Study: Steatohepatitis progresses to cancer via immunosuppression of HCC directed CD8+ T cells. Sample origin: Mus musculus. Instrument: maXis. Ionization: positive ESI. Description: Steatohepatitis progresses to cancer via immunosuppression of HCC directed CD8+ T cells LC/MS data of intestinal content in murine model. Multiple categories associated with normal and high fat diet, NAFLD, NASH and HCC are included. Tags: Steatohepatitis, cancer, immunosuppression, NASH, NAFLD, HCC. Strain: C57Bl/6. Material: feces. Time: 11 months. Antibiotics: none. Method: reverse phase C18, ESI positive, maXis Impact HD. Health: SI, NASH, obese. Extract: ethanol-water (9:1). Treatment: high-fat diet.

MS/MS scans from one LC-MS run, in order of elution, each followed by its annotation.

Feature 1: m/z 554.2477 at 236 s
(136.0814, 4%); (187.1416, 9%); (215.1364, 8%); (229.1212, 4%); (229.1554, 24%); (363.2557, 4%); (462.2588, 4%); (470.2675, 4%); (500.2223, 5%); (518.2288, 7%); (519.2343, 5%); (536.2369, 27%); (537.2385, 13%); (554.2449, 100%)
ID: Ion C27H34FN7O3P+; neutral C27H33FN7O3P, RDBE 15; structure open.

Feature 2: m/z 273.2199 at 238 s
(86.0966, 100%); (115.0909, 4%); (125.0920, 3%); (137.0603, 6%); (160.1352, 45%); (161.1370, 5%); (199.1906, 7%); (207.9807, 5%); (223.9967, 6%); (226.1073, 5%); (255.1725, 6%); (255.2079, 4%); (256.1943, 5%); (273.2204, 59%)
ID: Likely formula C14H28N2O3 ([M+H]+, ion C14H29N2O3+). Likely class: Carboxylic acids and derivatives.
Peaks: 86.0966: C5H12N+; 137.0603: C8H9O2+; 160.1352: C8H18NO2+; 255.2079: C14H27N2O2+ (H2O lost); 256.1943: C14H26NO3+ (NH3 lost); 273.2204: C14H29N2O3+ (precursor)

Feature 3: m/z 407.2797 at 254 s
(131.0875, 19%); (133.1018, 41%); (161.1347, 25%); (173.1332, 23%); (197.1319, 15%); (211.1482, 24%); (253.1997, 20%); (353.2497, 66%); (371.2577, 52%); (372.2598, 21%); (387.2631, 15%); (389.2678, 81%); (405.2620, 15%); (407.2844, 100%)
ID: Composition C24H39O5+; not identified further.
Peaks: 131.0875: C10H11+; 133.1018: C10H13+; 161.1347: C12H17+; 173.1332: C13H17+; 197.1319: C15H17+; 211.1482: C16H19+; 353.2497: C24H33O2+ (3 H2O lost); 371.2577: C24H35O3+ (2 H2O lost); 389.2678: C24H37O4+ (H2O lost); 407.2844: C24H39O5+ (precursor)

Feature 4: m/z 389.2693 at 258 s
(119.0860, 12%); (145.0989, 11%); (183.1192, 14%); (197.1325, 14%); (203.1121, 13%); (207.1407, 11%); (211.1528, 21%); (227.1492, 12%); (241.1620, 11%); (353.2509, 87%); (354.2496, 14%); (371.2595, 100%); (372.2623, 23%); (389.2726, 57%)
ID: Composition C24H37O4+; not identified further.
Peaks: 119.0860: C9H11+; 183.1192: C14H15+; 197.1325: C15H17+; 207.1407: C13H19O2+; 241.1620: C17H21O+; 353.2509: C24H33O2+ (2 H2O lost); 371.2595: C24H35O3+ (H2O lost); 389.2726: C24H37O4+ (precursor)
Chance of each structure: 0.07 3,12-Diketocholanic acid, CC(CCC(=O)O)C1CCC2C3CCC4CC(=O)CCC4(C)C3CC(=O)C12C as [M+H]+; 0.04 CC(CCC(=O)O)C1CCC2C3C(O)C(O)C4CC(O)CCC4(C)C3CC(O)C12C as [M+H-2H2O]+; 0.04 3beta,7alpha,12alpha-Trihydroxychol-5-en-24-oic Acid, CC(CCC(=O)O)C1CCC2C3C(O)C=C4CC(O)CCC4(C)C3CC(O)C12C as [M+H-H2O]+; 0.85 something else

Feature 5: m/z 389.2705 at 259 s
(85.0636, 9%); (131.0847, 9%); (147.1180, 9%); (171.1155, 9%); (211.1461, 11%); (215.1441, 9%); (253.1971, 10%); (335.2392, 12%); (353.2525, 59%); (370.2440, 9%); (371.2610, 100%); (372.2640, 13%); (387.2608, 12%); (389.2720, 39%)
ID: Composition C24H37O4+; not identified further.
Peaks: 85.0636: C5H9O+; 131.0847: C10H11+; 147.1180: C11H15+; 171.1155: C13H15+; 215.1441: C15H19O+; 253.1971: C19H25+; 335.2392: C24H31O+ (3 H2O lost); 353.2525: C24H33O2+ (2 H2O lost); 371.2610: C24H35O3+ (H2O lost); 389.2720: C24H37O4+ (precursor)

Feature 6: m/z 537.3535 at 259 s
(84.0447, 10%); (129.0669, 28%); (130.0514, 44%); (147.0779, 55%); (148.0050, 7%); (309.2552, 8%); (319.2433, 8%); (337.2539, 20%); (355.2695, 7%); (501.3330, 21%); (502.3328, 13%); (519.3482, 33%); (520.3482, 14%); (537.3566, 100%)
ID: Likely formula C29H48N2O7 ([M+H]+, ion C29H49N2O7+). Likely class: Steroids and steroid derivatives.
Peaks: 84.0447: C4H6NO+; 129.0669: C5H9N2O2+; 130.0514: C5H8NO3+; 147.0779: C5H11N2O3+; 501.3330: C29H45N2O5+ (2 H2O lost); 519.3482: C29H47N2O6+ (H2O lost); 537.3566: C29H49N2O7+ (precursor)

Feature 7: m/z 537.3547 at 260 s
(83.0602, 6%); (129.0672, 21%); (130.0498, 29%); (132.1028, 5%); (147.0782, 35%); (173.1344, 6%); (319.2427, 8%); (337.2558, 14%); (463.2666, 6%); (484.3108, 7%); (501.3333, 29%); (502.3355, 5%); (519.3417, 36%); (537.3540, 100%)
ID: Likely formula C29H48N2O7 ([M+H]+, ion C29H49N2O7+).
Peaks: 83.0602: C4H7N2+; 129.0672: C5H9N2O2+; 130.0498: C5H8NO3+; 132.1028: C6H14NO2+; 147.0782: C5H11N2O3+; 173.1344: C13H17+; 319.2427: C19H31N2O2+; 337.2558: C17H37O6+; 463.2666: C26H39O7+ (C3H10N2 lost); 484.3108: C29H42NO5+ (2 H2O + NH3 lost); 501.3333: C29H45N2O5+ (2 H2O lost); 519.3417: C29H47N2O6+ (H2O lost); 537.3540: C29H49N2O7+ (precursor)

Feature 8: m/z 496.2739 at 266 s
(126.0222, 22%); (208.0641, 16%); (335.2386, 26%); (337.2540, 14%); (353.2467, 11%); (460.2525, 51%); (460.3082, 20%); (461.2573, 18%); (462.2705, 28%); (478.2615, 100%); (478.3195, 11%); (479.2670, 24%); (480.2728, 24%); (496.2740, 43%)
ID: Composition C26H42NO6S+; not identified further.
Peaks: 126.0222: C2H8NO3S+; 208.0641: C7H14NO4S+; 353.2467: C24H33O2+; 460.2525: C26H38NO4S+ (2 H2O lost); 478.2615: C26H40NO5S+ (H2O lost); 496.2740: C26H42NO6S+ (precursor)

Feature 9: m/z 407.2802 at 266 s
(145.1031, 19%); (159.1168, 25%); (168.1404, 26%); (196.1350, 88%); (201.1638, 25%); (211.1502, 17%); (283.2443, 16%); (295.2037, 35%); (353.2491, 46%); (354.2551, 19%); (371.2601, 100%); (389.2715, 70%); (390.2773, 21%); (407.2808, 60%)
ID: Likely formula C24H38O5 ([M+H]+, ion C24H39O5+).
Peaks: 145.1031: C11H13+; 159.1168: C12H15+; 201.1638: C15H21+; 211.1502: C16H19+; 283.2443: C21H31+; 295.2037: C21H27O+; 353.2491: C24H33O2+ (3 H2O lost); 371.2601: C24H35O3+ (2 H2O lost); 389.2715: C24H37O4+ (H2O lost); 407.2808: C24H39O5+ (precursor)

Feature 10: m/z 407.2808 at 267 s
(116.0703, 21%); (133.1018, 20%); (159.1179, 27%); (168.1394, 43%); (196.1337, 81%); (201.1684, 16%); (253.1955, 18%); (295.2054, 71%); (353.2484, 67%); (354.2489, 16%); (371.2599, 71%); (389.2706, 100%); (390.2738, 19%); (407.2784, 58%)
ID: Likely formula C24H38O5 ([M+H]+, ion C24H39O5+).
Peaks: 133.1018: C10H13+; 159.1179: C12H15+; 295.2054: C21H27O+; 353.2484: C24H33O2+ (3 H2O lost); 371.2599: C24H35O3+ (2 H2O lost); 389.2706: C24H37O4+ (H2O lost); 407.2784: C24H39O5+ (precursor)

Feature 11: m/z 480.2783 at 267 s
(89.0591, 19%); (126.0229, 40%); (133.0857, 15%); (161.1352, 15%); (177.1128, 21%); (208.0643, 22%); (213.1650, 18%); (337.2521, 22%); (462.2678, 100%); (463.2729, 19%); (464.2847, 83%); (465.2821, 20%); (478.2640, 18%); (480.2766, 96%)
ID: Composition C26H42NO5S+; not identified further. Likely class: Steroids and steroid derivatives. Possibly formed in the source.
Peaks: 126.0229: C2H8NO3S+; 161.1352: C9H21S+; 208.0643: C7H14NO4S+; 213.1650: C16H21+; 337.2521: C24H33O+; 462.2678: C26H40NO4S+ (H2O lost); 480.2766: C26H42NO5S+ (precursor)

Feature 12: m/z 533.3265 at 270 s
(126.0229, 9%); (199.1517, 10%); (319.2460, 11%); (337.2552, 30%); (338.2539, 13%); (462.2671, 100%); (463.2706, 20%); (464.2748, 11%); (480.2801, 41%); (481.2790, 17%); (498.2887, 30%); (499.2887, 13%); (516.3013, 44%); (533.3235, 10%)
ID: C26H45NO7S, [M+NH4]+: Taurocholic acid or an isomer (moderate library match). CC(CCC(=O)NCCS(=O)(=O)O)C1CCC2C3C(O)CC4CC(O)CCC4(C)C3CC(O)C12C.
Peaks: 126.0229: C2H8NO3S+; 199.1517: C12H23S+; 462.2671: C26H40NO4S+ (H9NO3 lost); 480.2801: C26H42NO5S+ (2 H2O + NH3 lost); 481.2790: C25H41N2O5S+ (CH8O2 lost); 498.2887: C26H44NO6S+ (H2O + NH3 lost); 499.2887: C25H43N2O6S+ (CH6O lost); 516.3013: C26H46NO7S+ (NH3 lost); 533.3235: C26H49N2O7S+ (precursor)
